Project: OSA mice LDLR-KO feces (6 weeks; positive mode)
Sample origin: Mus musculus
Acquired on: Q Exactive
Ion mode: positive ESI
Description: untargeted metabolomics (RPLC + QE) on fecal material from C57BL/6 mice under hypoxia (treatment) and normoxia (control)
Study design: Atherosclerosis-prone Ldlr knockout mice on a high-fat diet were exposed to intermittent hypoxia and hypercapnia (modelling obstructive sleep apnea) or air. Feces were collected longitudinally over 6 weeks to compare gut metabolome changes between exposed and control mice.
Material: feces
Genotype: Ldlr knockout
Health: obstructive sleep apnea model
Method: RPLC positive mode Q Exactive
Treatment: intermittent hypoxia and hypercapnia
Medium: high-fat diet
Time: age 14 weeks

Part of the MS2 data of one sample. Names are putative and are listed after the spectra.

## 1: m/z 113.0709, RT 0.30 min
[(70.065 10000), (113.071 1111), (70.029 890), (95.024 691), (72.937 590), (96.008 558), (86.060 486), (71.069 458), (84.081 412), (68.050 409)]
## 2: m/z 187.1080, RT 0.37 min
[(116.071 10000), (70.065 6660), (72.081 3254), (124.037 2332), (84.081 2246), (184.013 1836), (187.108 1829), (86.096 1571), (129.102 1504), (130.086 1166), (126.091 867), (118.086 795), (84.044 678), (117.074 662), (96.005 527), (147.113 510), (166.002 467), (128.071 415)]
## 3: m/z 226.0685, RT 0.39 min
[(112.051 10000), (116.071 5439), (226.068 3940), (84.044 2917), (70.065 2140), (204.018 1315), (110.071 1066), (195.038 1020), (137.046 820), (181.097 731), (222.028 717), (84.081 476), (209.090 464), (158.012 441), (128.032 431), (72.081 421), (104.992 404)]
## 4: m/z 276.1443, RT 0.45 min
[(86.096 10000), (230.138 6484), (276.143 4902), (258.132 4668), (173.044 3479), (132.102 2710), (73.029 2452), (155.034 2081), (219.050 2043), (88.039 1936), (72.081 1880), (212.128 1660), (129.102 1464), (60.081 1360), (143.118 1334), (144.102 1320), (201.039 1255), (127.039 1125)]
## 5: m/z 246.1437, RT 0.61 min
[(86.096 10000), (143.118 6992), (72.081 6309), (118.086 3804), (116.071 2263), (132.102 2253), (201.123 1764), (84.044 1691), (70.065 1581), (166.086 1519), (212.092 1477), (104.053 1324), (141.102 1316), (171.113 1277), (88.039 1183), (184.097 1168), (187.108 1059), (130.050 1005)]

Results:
1 (113.0709): Ion formula C5H9N2O+; adduct and structure open. Possibly formed in the source. Estimated probability 0.99.
Fragment ions: 113.071: C5H9N2O+ (precursor); 86.060: C4H8NO+ (HCN lost); 70.065: C4H8N+ (HNCO lost); 70.029: C3H4NO+ (C2H5N lost); 68.050: C4H6N+ (CH3NO lost)
2 (187.1080): Ion formula C8H15N2O3+; adduct and structure open. Class: Carboxylic acids and derivatives. Estimated probability 1.00.
Fragment ions: 187.108: C8H15N2O3+ (precursor); 130.086: C6H12NO2+ (C2H3NO lost); 129.102: C6H13N2O+ (C2H2O2 lost); 128.071: C6H10NO2+ (C2H5NO lost); 126.091: C7H12NO+ (CH3NO2 lost); 118.086: C5H12NO2+ (C3H3NO lost); 116.071: C5H10NO2+ (C3H5NO lost); 86.096: C5H12N+; 84.081: C5H10N+; 84.044: C4H6NO+; 72.081: C4H10N+; 70.065: C4H8N+
3 (226.0685): Ion formula C8H13NNaO5+; adduct and structure open. This ion alone may not settle the call.
Fragment ions: 226.068: C8H13NNaO5+ (precursor); 128.032: C3H7NNaO3+ (C5H6O2 lost); 116.071: C5H10NO2+; 84.081: C5H10N+; 84.044: C4H6NO+; 72.081: C4H10N+; 70.065: C4H8N+
4 (276.1443): Ion formula C12H22NO6+; adduct and structure open. Estimated probability 0.95.
Fragment ions: 276.143: C12H22NO6+ (precursor); 258.132: C12H20NO5+ (H2O lost); 230.138: C11H20NO4+ (CH2O2 lost); 212.128: C11H18NO3+ (CH2O2 + H2O lost); 173.044: C7H9O5+; 144.102: C7H14NO2+; 132.102: C6H14NO2+; 127.039: C6H7O3+; 88.039: C3H6NO2+; 86.096: C5H12N+; 73.029: C3H5O2+; 72.081: C4H10N+; 60.081: C3H10N+
5 (246.1437): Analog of Gly-Ile (CCC(C)C(NC(=O)CN)C(=O)O); mass difference +57.0215, +C2H3NO. 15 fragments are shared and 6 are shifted. That gives C10H19N3O4 ([M+H]+). The link is tentative.
Fragment ions: 201.123: C9H17N2O3+ (CH3NO lost); 187.108: C8H15N2O3+ (C2H5NO lost); 171.113: C8H15N2O2+ (C2H5NO2 lost); 143.118: C7H15N2O+; 141.102: C7H13N2O+; 132.102: C6H14NO2+; 130.050: C5H8NO3+; 118.086: C5H12NO2+; 116.071: C5H10NO2+; 88.039: C3H6NO2+; 86.096: C5H12N+; 84.044: C4H6NO+; 72.081: C4H10N+; 70.065: C4H8N+
